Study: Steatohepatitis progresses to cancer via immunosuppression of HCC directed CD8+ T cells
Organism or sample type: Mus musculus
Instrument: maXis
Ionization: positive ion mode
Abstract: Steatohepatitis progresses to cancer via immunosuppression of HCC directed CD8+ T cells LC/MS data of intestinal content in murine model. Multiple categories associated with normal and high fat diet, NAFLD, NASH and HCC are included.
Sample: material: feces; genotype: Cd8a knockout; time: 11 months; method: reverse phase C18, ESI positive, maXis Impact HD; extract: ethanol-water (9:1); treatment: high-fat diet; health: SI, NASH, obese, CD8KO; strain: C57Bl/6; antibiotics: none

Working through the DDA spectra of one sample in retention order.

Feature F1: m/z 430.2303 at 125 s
strong (>30%): 198.086 216.101 217.118 [C9H17N2O4+] 297.157 [C13H21N4O4+ loss of C5H11NO3] 315.168 [C13H23N4O5+ loss of C5H9NO2] 428.258
medium (5-30%): 86.099 116.072 [C5H10NO2+] 171.077 [C7H11N2O3+] 183.150 [C10H19N2O+] 187.107 188.104 [C7H14N3O3+] 212.147 215.143 244.137 287.172 [C12H23N4O4+ loss of C6H9NO3] 316.168 [C17H22N3O3+ loss of CH10N2O4] 430.235 [C18H32N5O7+ precursor]
Assignment: Ion C18H32N5O7+, likely [M+H]+ of C18H31N5O7; structure open. (p = 0.96)

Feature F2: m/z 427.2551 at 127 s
strong (>30%): 314.171 [C14H24N3O5+ loss of C6H11NO] 427.256 [C20H35N4O6+ precursor]
medium (5-30%): 86.099 120.083 183.148 211.144 [C11H19N2O2+] 216.093 217.119 [C9H17N2O4+] 315.168 [C13H23N4O5+ loss of C7H12O] 425.209
weak (<5%): 116.072 [C5H10NO2+] 187.114 [C13H15O+] 212.145 215.139 [C10H19N2O3+] 218.120 245.111 297.159 424.700
Assignment: Ion C20H35N4O6+, likely [M+H]+ of C20H34N4O6; structure open. (p = 0.96).
Possible structures for C20H34N4O6 [M+H]+ (probability): CCC(C)C(N)C(=O)N1CCCC1C(=O)N1CCCC1C(=O)NC(C(=O)O)C(C)O (in silico): 8% | CC(C)CC(N)C(=O)N1CCCC1C(=O)N1CCCC1C(=O)NC(C(=O)O)C(C)O (in silico): 6% | not listed: 86%

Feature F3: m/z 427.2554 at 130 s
strong (>30%): 217.118 [C9H17N2O4+] 314.172 [C14H24N3O5+ loss of C6H11NO] 427.254 [C20H35N4O6+ precursor]
medium (5-30%): 86.098 183.150 [C10H19N2O+] 211.144 [C11H19N2O2+] 315.174
weak (<5%): 98.062 126.056 [C6H8NO2+] 136.076 [C8H10NO+] 147.076 [C5H11N2O3+] 195.116 212.151 215.140 [C10H19N2O3+] 218.122 245.113 296.160 [C14H22N3O4+ loss of C6H13NO2] 425.719
Assignment: Ion C20H35N4O6+, likely [M+H]+ of C20H34N4O6; structure open. Likely class: Polypeptides. (p = 0.96).
Possible structures for C20H34N4O6 [M+H]+ (probability): CC(C)CC(N)C(=O)N1CCCC1C(=O)N1CCCC1C(=O)NC(C(=O)O)C(C)O (in silico): 12% | CCC(C)C(N)C(=O)N1CCCC1C(=O)N1CCCC1C(=O)NC(C(=O)O)C(C)O (in silico): 8% | not listed: 80%

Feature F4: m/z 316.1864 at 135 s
strong (>30%): 86.099 116.072 [C5H10NO2+] 173.129 [C8H17N2O2+ loss of C6H9NO3] 201.124 [C9H17N2O3+ loss of C5H9NO2] 227.177 [C12H23N2O2+ loss of C2H3NO3]
medium (5-30%): 120.079 129.103 [C6H13N2O+ loss of C8H13NO4] 132.084 159.088 174.133 175.117 199.143 199.180 [C11H23N2O+ loss of C3H3NO4] 203.139 215.136 229.161 314.207 316.188 [C14H26N3O5+ precursor]
Assignment: Ion C14H26N3O5+, likely [M+H]+ of C14H25N3O5; structure open. (p = 0.93)

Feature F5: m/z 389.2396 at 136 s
strong (>30%): 86.098 143.119 [C7H15N2O+] 171.113 [C8H15N2O2+] 217.119 [C9H17N2O4+ loss of C8H16N2O2] 219.135 [C9H19N2O4+ loss of C8H14N2O2] 229.155 [C11H21N2O3+ loss of C6H12N2O3] 261.145 [C11H21N2O5+ loss of C6H12N2O] 270.180 389.240 [C17H33N4O6+ precursor]
medium (5-30%): 129.103 [C6H13N2O+] 144.082 [C10H10N+] 157.097 [C7H13N2O2+] 159.091 185.096 201.124 [C9H17N2O3+ loss of C8H16N2O3] 225.161 [C12H21N2O2+ loss of C5H12N2O4] 271.182 371.233
Assignment: Ion C17H33N4O6+, likely [M+H]+ of C17H32N4O6; structure open. (p = 0.95).
Possible structures for C17H32N4O6 [M+H]+ (probability): CC(C)CC(NC(=O)CN)C(=O)NC(C(=O)NC(C(=O)O)C(C)O)C(C)C (in silico): 6% | CC(N)C(=O)NC(C(=O)NC(C(=O)NC(C(=O)O)C(C)O)C(C)C)C(C)C: 4% | not listed: 90%

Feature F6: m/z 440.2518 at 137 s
strong (>30%): 440.251 [C20H34N5O6+ precursor]
medium (5-30%): 86.099 116.073 167.082 [C8H11N2O2+] 185.167 196.062 212.105 213.089 213.123 [C8H15N5O2+•] 230.115 [C9H16N3O4+] 231.095 327.166 [C14H23N4O5+ loss of C6H11NO]
weak (<5%): 184.108 195.083 227.106 [C13H13N3O+•] 310.140 [C14H20N3O5+ loss of C6H14N2O] 325.183 328.180 [C19H24N2O3+•]
Assignment: Ion C20H34N5O6+, likely [M+H]+ of C20H33N5O6; structure open. (p = 0.94).
Possible structures for C20H33N5O6 [M+H]+ (probability): CCC(C)C(N)C(=O)N1CCCC1C(=O)NC(CC(N)=O)C(=O)N1CCCC1C(=O)O (in silico): 7% | CC(C)CC(N)C(=O)N1CCCC1C(=O)NC(CC(N)=O)C(=O)N1CCCC1C(=O)O (in silico): 5% | not listed: 88%

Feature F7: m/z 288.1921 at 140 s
strong (>30%): 86.099 116.072 143.118 [C7H15N2O+ loss of C6H11NO3] 171.113 [C8H15N2O2+ loss of C5H11NO2] 288.194 [C13H26N3O4+ precursor]
medium (5-30%): 87.100 117.075 118.086 [C5H12NO2+ loss of C8H14N2O2] 129.103 [C6H13N2O+ loss of C7H13NO3] 132.103 [C6H14NO2+ loss of C7H12N2O2] 144.121 157.099 172.116 175.108 [C7H15N2O3+ loss of C6H11NO] 215.139 [C10H19N2O3+ loss of C3H7NO] 244.163
weak (<5%): 75.056 [C2H7N2O+] 286.177
Assignment: Ion C13H26N3O4+, likely [M+H]+ of C13H25N3O4; structure open. (p = 0.98).
Possible structures for C13H25N3O4 [M+H]+ (probability): Gly-Ile-Val, CCC(C)C(NC(=O)CN)C(=O)NC(C(=O)O)C(C)C: 17% | Gly-Leu-Val, CC(C)CC(NC(=O)CN)C(=O)NC(C(=O)O)C(C)C: 9% | Gly-Val-Ile, CCC(C)C(NC(=O)C(NC(=O)CN)C(C)C)C(=O)O: 3% | not listed: 71%

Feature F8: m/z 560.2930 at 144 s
strong (>30%): 217.118 [C9H17N2O4+] 560.293 [C24H42N5O10+ precursor]
medium (5-30%): 86.100 203.103 [C8H15N2O4+] 218.122 231.097 [C7H13N5O4+•] 330.203 [C15H28N3O5+] 344.180 [C10H26N5O8+] 558.327
weak (<5%): 199.107
Assignment: Ion C24H42N5O10+, likely [M+H]+ of C24H41N5O10; structure open. Likely class: Polypeptides. (p = 0.97).
Possible structures for C24H41N5O10 [M+H]+ (probability): CCC(C)C(NC(=O)C(CCC(=O)O)NC(=O)C(N)C(C)O)C(=O)N1CCCC1C(=O)NC(C(=O)O)C(C)O (in silico): 12% | CC(C)CC(NC(=O)C(CCC(=O)O)NC(=O)C(N)C(C)O)C(=O)N1CCCC1C(=O)NC(C(=O)O)C(C)O (in silico): 7% | not listed: 81%

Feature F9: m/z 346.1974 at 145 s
strong (>30%): 86.099 187.110 201.123 [C9H17N2O3+ loss of C6H11NO3] 214.120 [C9H16N3O3+ loss of C6H12O3] 228.134 [C10H18N3O3+ loss of C5H10O3] 229.119 [C10H17N2O4+ loss of C5H11NO2] 346.197 [C15H28N3O6+ precursor]
medium (5-30%): 118.087 [C5H12NO2+] 127.089 141.101 183.112 186.125 [C8H16N3O2+ loss of C7H12O4] 198.077 [C9H12NO4+ loss of C6H16N2O2] 200.139 202.125 215.105 232.127 233.113 [C9H17N2O5+ loss of C6H11NO]
Assignment: Ion C15H28N3O6+, likely [M+H]+ of C15H27N3O6; structure open. (p = 0.98)

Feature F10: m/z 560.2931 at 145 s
strong (>30%): 217.118 [C9H17N2O4+] 560.292 [C24H42N5O10+ precursor]
medium (5-30%): 86.099 203.102 218.121 231.099 [C9H15N2O5+] 330.200 [C10H28N5O7+] 344.182 [C15H26N3O6+]
weak (<5%): 140.072 [C7H10NO2+] 558.303
Assignment: Ion C24H42N5O10+, likely [M+H]+ of C24H41N5O10; structure open. Likely class: Polypeptides. (p = 0.96).
Possible structures for C24H41N5O10 [M+H]+ (probability): CCC(C)C(NC(=O)C(CCC(=O)O)NC(=O)C(N)C(C)O)C(=O)N1CCCC1C(=O)NC(C(=O)O)C(C)O (in silico): 12% | CC(C)CC(NC(=O)C(CCC(=O)O)NC(=O)C(N)C(C)O)C(=O)N1CCCC1C(=O)NC(C(=O)O)C(C)O (in silico): 7% | not listed: 81%

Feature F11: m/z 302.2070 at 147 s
strong (>30%): 86.098 110.071 [C5H8N3+ loss of C9H20O4] 143.119 [C7H15N2O+ loss of C7H13NO3] 157.134 [C8H17N2O+ loss of C6H11NO3] 171.112 185.129 [C9H17N2O2+ loss of C5H11NO2] 302.206 [C14H28N3O4+ precursor]
medium (5-30%): 84.083 87.056 [C3H7N2O+] 116.071 [C5H10NO2+ loss of C9H18N2O2] 118.085 129.101 132.106 144.122 172.119 189.123 [C8H17N2O3+ loss of C6H11NO] 231.170 [C11H23N2O3+ loss of C3H5NO] 286.133
Assignment: Ion C14H28N3O4+, likely [M+H]+ of C14H27N3O4; structure open. (p = 0.93).
Possible structures for C14H27N3O4 [M+H]+ (probability): Ala-Leu-Val, CC(C)CC(NC(=O)C(C)N)C(=O)NC(C(=O)O)C(C)C: 17% | Ala-Ile-Val, CCC(C)C(NC(=O)C(C)N)C(=O)NC(C(=O)O)C(C)C: 9% | Ala-Val-Leu, CC(C)CC(NC(=O)C(NC(=O)C(C)N)C(C)C)C(=O)O: 3% | not listed: 71%

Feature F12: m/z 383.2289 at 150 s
strong (>30%): 127.088 [C6H11N2O+] 155.082 [C7H11N2O2+] 268.167 [C13H22N3O3+ loss of C5H9NO2] 383.230 [C18H31N4O5+ precursor]
medium (5-30%): 86.099 110.074 116.072 [C5H10NO2+] 120.081 [C8H10N+] 136.075 156.086 171.113 [C8H15N2O2+] 173.126 183.150 [C10H19N2O+] 215.136 229.158 240.169 269.170 381.209
Assignment: Ion C18H31N4O5+, likely [M+H]+ of C18H30N4O5; structure open. (p = 0.97).
Possible structures for C18H30N4O5 [M+H]+ (probability): CCC(C)C(NC(=O)C1CCCN1C(=O)CN)C(=O)N1CCCC1C(=O)O: 16% | CC(C)CC(NC(=O)C1CCCN1C(=O)CN)C(=O)N1CCCC1C(=O)O (in silico): 4% | not listed: 80%

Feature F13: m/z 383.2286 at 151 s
strong (>30%): 127.087 [C6H11N2O+] 155.082 [C7H11N2O2+] 268.166 [C13H22N3O3+ loss of C5H9NO2] 383.230 [C18H31N4O5+ precursor]
medium (5-30%): 86.099 116.071 [C5H10NO2+] 129.103 [C6H13N2O+] 156.083 171.112 173.128 201.123 215.140 [C10H19N2O3+ loss of C8H12N2O2] 223.108 [C11H15N2O3+ loss of C7H16N2O2] 229.155 [C11H21N2O3+ loss of C7H10N2O2] 240.170 251.102 269.169 272.162 [C12H22N3O4+ loss of C6H9NO]
Assignment: Ion C18H31N4O5+, likely [M+H]+ of C18H30N4O5; structure open. Likely class: Polypeptides. (p = 0.96).
Possible structures for C18H30N4O5 [M+H]+ (probability): CCC(C)C(NC(=O)C1CCCN1C(=O)CN)C(=O)N1CCCC1C(=O)O: 16% | CC(C)CC(NC(=O)C1CCCN1C(=O)CN)C(=O)N1CCCC1C(=O)O (in silico): 4% | not listed: 80%

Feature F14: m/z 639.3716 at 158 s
strong (>30%): 245.114 [C10H17N2O5+] 342.165 639.371 [C30H51N6O9+ precursor]
medium (5-30%): 141.104 [C7H13N2O+] 169.097 [C8H13N2O2+] 199.179 217.119 [C9H17N2O4+] 227.177 [C12H23N2O2+] 343.167 413.205 [C18H29N4O7+] 636.309 637.314
weak (<5%): 86.099 213.087 [C9H13N2O4+] 214.122 246.115 298.214 [C15H28N3O3+] 424.259
Assignment: Ion C30H51N6O9+, likely [M+H]+ of C30H50N6O9; structure open. (p = 0.92)

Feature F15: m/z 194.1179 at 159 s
strong (>30%): 120.082 [C8H10N+ loss of C3H6O2] 194.117 [C11H16NO2+ precursor]
medium (5-30%): 84.083 86.099 129.102 131.049 [C9H7O+ loss of C2H9NO] 147.116
weak (<5%): 132.089
Assignment: Ion C11H16NO2+, likely [M+H]+ of C11H15NO2; structure open. (p = 0.95).
Possible structures for C11H15NO2 [M+H]+ (probability): Ethyl L-phenylalanate, CCOC(=O)C(N)Cc1ccccc1: 32% | not listed: 68%

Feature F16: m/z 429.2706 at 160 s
strong (>30%): 229.155 [C11H21N2O3+]
medium (5-30%): 86.098 173.129 [C8H17N2O2+] 201.124 [C9H17N2O3+] 215.137 230.157 427.242 429.270 [C20H37N4O6+ precursor]
weak (<5%): 116.072 [C5H10NO2+] 129.104 [C6H13N2O+] 300.152 368.219 [C18H30N3O5+ loss of C2H7NO]
Assignment: Ion C20H37N4O6+, likely [M+H]+ of C20H36N4O6; structure open. (p = 0.94).
Possible structures for C20H36N4O6 [M+H]+ (probability): CCC(C)C(NC(=O)C1CCCN1C(=O)C(NC(=O)C(N)C(C)O)C(C)C)C(=O)O (in silico): 7% | CC(C)CC(NC(=O)C1CCCN1C(=O)C(NC(=O)C(N)C(C)O)C(C)C)C(=O)O (in silico): 6% | not listed: 87%

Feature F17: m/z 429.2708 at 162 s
strong (>30%): 229.155 [C11H21N2O3+]
medium (5-30%): 86.099 116.072 129.103 [C6H13N2O+] 173.128 [C8H17N2O2+] 201.122 215.139 [C10H19N2O3+] 230.156 429.270 [C20H37N4O6+ precursor]
weak (<5%): 141.102 183.112 199.105 [C4H15N4O5+] 422.213 427.253 427.742
Assignment: The ion is C20H37N4O6+. (p = 0.93)

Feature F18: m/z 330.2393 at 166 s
strong (>30%): 86.099 171.150 [C9H19N2O+ loss of C7H13NO3] 173.130 [C8H17N2O2+ loss of C8H15NO2] 185.165 [C10H21N2O+ loss of C6H11NO3] 199.143 201.124 [C9H17N2O3+ loss of C7H15NO] 213.160 [C11H21N2O2+ loss of C5H11NO2] 215.138 328.223
medium (5-30%): 84.045 [C4H6NO+] 116.073 129.105 132.105 169.132 193.120 [C7H17N2O4+ loss of C9H15N] 229.157 [C14H19N3+•] 320.707 330.235
Assignment: Ion C16H32N3O4+, likely [M+H]+ of C16H31N3O4; structure open. (p = 0.92)

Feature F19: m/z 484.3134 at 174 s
strong (>30%): 215.138 272.161 [C12H22N3O4+] 484.313 [C23H42N5O6+ precursor]
medium (5-30%): 86.100 127.087 [C6H11N2O+] 155.082 [C7H11N2O2+] 156.082 [C11H10N+] 183.151 [C10H19N2O+] 185.167 226.152 [C6H20N5O4+] 254.148 367.234 [C18H31N4O4+ loss of C5H11NO2] 482.288
weak (<5%): 129.104 173.131 213.156 216.145 [C8H18N5O2+] 255.136 [C12H19N2O4+]
Assignment: Ion C23H42N5O6+, likely [M+H]+ of C23H41N5O6; structure open. (p = 0.95).
Possible structures for C23H41N5O6 [M+H]+ (probability): CC(C)CC(NC(=O)C(N)C(C)C)C(=O)NCC(=O)N1CCCC1C(=O)NC(C(=O)O)C(C)C: 21% | CCC(C)C(NC(=O)C(N)C(C)C)C(=O)NCC(=O)N1CCCC1C(=O)NC(C(=O)O)C(C)C (in silico): 6% | CCC(C)C(N)C(=O)NC(C(=O)NCC(=O)N1CCCC1C(=O)NC(C(=O)O)C(C)C)C(C)C (in silico): 3% | not listed: 70%

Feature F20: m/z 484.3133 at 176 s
strong (>30%): 215.140 [C10H19N2O3+] 272.162 [C12H22N3O4+] 484.313 [C23H42N5O6+ precursor]
medium (5-30%): 86.099 120.080 127.088 129.102 [C6H13N2O+] 136.075 [C8H10NO+] 155.082 [C7H11N2O2+] 173.135 185.165 [C10H21N2O+] 213.161 [C11H21N2O2+] 216.144 229.123 [C15H17O2+] 273.164 385.242 481.736 482.288
Assignment: Ion C23H42N5O6+, likely [M+H]+ of C23H41N5O6; structure open. Likely class: Polypeptides. (p = 0.93).
Possible structures for C23H41N5O6 [M+H]+ (probability): CC(C)CC(NC(=O)C(N)C(C)C)C(=O)NCC(=O)N1CCCC1C(=O)NC(C(=O)O)C(C)C: 19% | CCC(C)C(NC(=O)C(N)C(C)C)C(=O)NCC(=O)N1CCCC1C(=O)NC(C(=O)O)C(C)C (in silico): 4% | CCC(C)C(N)C(=O)NC(C(=O)NCC(=O)N1CCCC1C(=O)NC(C(=O)O)C(C)C)C(C)C (in silico): 3% | not listed: 74%

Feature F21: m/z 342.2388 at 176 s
strong (>30%): 229.154 [C11H21N2O3+ loss of C6H11NO] 342.238 [C17H32N3O4+ precursor]
medium (5-30%): 86.099 116.071 [C5H10NO2+] 183.150 [C10H19N2O+ loss of C7H13NO3] 187.145 [C9H19N2O2+ loss of C8H13NO2] 201.123 211.145 [C11H19N2O2+ loss of C6H13NO2] 227.176 [C12H23N2O2+ loss of C5H9NO2] 230.159
weak (<5%): 110.074 132.101 143.117 173.129 [C8H17N2O2+ loss of C9H15NO2] 213.161 [C11H21N2O2+ loss of C6H11NO2] 215.140 [C10H19N2O3+ loss of C7H13NO]
Assignment: diprotin A, CCC(C)C(N)C(=O)N1CCCC1C(=O)NC(C(=O)O)C(C)CC or a close isomer (C17H31N3O4, [M+H]+). (p = 0.90).
Possible structures for C17H31N3O4 [M+H]+ (probability): diprotin A, CCC(C)C(N)C(=O)N1CCCC1C(=O)NC(C(=O)O)C(C)CC: 31% | Leu-Pro-Ile, CCC(C)C(NC(=O)C1CCCN1C(=O)C(N)CC(C)C)C(=O)O: 6% | Ile-Pro-Leu, CCC(C)C(N)C(=O)N1CCCC1C(=O)NC(CC(C)C)C(=O)O: 4% | Leu-Pro-Leu, CC(C)CC(N)C(=O)N1CCCC1C(=O)NC(CC(C)C)C(=O)O: 3% | not listed: 56%

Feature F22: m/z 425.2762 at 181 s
strong (>30%): 211.146 [C11H19N2O2+] 425.276 [C21H37N4O5+ precursor]
medium (5-30%): 86.099 116.073 129.105 169.134 [C9H17N2O+] 183.150 [C10H19N2O+] 187.108 [C8H15N2O3+] 197.129 [C10H17N2O2+] 215.138 310.212 312.190
weak (<5%): 136.075 [C6H8N4+•] 213.159 [C11H21N2O2+] 282.219 [C15H28N3O2+ loss of C6H9NO3] 311.211 [C17H29NO4+•] 312.226 423.214
Assignment: Ion C21H37N4O5+, likely [M+H]+ of C21H36N4O5; structure open. (p = 0.94).
Possible structures for C21H36N4O5 [M+H]+ (probability): CC(C)CC(N)C(=O)N1CCCC1C(=O)NC(C(=O)N1CCCC1C(=O)O)C(C)C (in silico): 14% | CCC(C)C(N)C(=O)N1CCCC1C(=O)NC(C(=O)N1CCCC1C(=O)O)C(C)C (in silico): 4% | not listed: 82%

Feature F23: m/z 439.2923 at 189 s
strong (>30%): 229.156 [C11H21N2O3+] 326.209 [C16H28N3O4+ loss of C6H11NO] 439.291 [C22H39N4O5+ precursor]
medium (5-30%): 86.099 116.072 120.080 [C8H10N+] 126.056 [C6H8NO2+] 129.104 175.117 183.150 [C10H19N2O+] 187.147 201.123 [C9H17N2O3+] 211.143 215.140 [C10H19N2O3+] 428.279 437.246
weak (<5%): 88.041 212.152
Assignment: Ion C22H39N4O5+, likely [M+H]+ of C22H38N4O5; structure open. (p = 0.95)

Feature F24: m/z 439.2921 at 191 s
strong (>30%): 229.156 [C11H21N2O3+] 326.208 [C16H28N3O4+ loss of C6H11NO] 439.292 [C22H39N4O5+ precursor]
medium (5-30%): 86.099 126.056 [C6H8NO2+] 129.103 [C6H13N2O+] 183.149 211.144 [C11H19N2O2+] 215.139 [C10H19N2O3+] 327.207 [C20H27N2O2+ loss of C2H12N2O3] 437.243
weak (<5%): 84.083 116.072 [C5H10NO2+] 120.084 230.156 [C15H20NO+] 428.278 428.777 437.752
Assignment: Ion C22H39N4O5+, likely [M+H]+ of C22H38N4O5; structure open. Likely class: Polypeptides. (p = 0.94).
Possible structures for C22H38N4O5 [M+H]+ (probability): CC(C)CC(N)C(=O)N1CCCC1C(=O)N1CCCC1C(=O)NC(CC(C)C)C(=O)O: 9% | CCC(C)C(N)C(=O)N1CCCC1C(=O)N1CCCC1C(=O)NC(CC(C)C)C(=O)O (in silico): 7% | CCC(C)C(NC(=O)C1CCCN1C(=O)C1CCCN1C(=O)C(N)CC(C)C)C(=O)O (in silico): 4% | CCC(C)C(N)C(=O)N1CCCC1C(=O)N1CCCC1C(=O)NC(C(=O)O)C(C)CC (in silico): 4% | not listed: 76%

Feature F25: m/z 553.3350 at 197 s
strong (>30%): 229.155 [C11H21N2O3+] 326.208 [C16H28N3O4+]
medium (5-30%): 86.099 200.138 228.135 [C10H18N3O3+] 325.185 [C10H25N6O6+] 327.214 550.277 551.309 553.331 [C26H45N6O7+ precursor]
weak (<5%): 215.139 [C10H19N2O3+]
Assignment: Ion C26H45N6O7+, likely [M+H]+ of C26H44N6O7; structure open. (p = 0.96).
Possible structures for C26H44N6O7 [M+H]+ (probability): CCC(C)C(NC(=O)C(N)CC(N)=O)C(=O)N1CCCC1C(=O)N1CCCC1C(=O)NC(CC(C)C)C(=O)O: 30% | CCC(C)C(NC(=O)C1CCCN1C(=O)C1CCCN1C(=O)C(NC(=O)C(N)CC(N)=O)C(C)CC)C(=O)O (in silico): 8% | not listed: 62%

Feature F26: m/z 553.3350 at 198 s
strong (>30%): 229.155 [C11H21N2O3+] 326.208 [C16H28N3O4+] 553.336 [C26H45N6O7+ precursor]
medium (5-30%): 86.099 200.139 327.214 550.291
weak (<5%): 155.115 228.139 [C15H18NO+] 230.159
Assignment: Ion C26H45N6O7+, likely [M+H]+ of C26H44N6O7; structure open. Likely class: Polypeptides. (p = 0.95).
Possible structures for C26H44N6O7 [M+H]+ (probability): CCC(C)C(NC(=O)C(N)CC(N)=O)C(=O)N1CCCC1C(=O)N1CCCC1C(=O)NC(CC(C)C)C(=O)O: 30% | CCC(C)C(NC(=O)C1CCCN1C(=O)C1CCCN1C(=O)C(NC(=O)C(N)CC(N)=O)C(C)CC)C(=O)O (in silico): 8% | not listed: 62%

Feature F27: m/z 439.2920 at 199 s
strong (>30%): 229.156 [C11H21N2O3+] 326.207 [C16H28N3O4+ loss of C6H11NO] 439.291 [C22H39N4O5+ precursor]
medium (5-30%): 84.083 86.098 116.070 129.104 183.150 [C10H19N2O+] 211.144 [C11H19N2O2+] 215.140 [C10H19N2O3+] 324.227 327.210 353.719 437.253
weak (<5%): 136.077 [C8H10NO+] 415.741 432.216 437.194
Assignment: Ion C22H39N4O5+, likely [M+H]+ of C22H38N4O5; structure open. (p = 0.95)

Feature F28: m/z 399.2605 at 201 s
strong (>30%): 86.098 [C5H12N+] 229.156 [C11H21N2O3+ loss of C8H14N2O2]
medium (5-30%): 110.071 [C5H8N3+] 116.073 120.084 129.102 [C6H13N2O+] 130.066 [C9H8N+] 136.079 143.119 [C7H15N2O+] 147.080 171.113 [C8H15N2O2+] 187.142 221.131 230.154 231.168 284.198 [C14H26N3O3+ loss of C5H9NO2] 388.222 397.214
Assignment: Ion C19H35N4O5+, likely [M+H]+ of C19H34N4O5; structure open. (p = 0.94)

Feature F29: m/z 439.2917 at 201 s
strong (>30%): 211.144 [C11H19N2O2+] 229.154 [C11H21N2O3+] 439.292 [C22H39N4O5+ precursor]
medium (5-30%): 86.098 183.149 215.142 [C13H17N3+•] 324.231 326.208 [C16H28N3O4+ loss of C6H11NO] 437.231
weak (<5%): 116.071 [C5H10NO2+] 120.082 [C8H10N+] 129.105 136.076 [C8H10NO+] 156.078 [C6H10N3O2+] 201.120 227.178 230.154 [C15H20NO+] 327.211
Assignment: Ion C22H39N4O5+, likely [M+H]+ of C22H38N4O5; structure open. (p = 0.96)
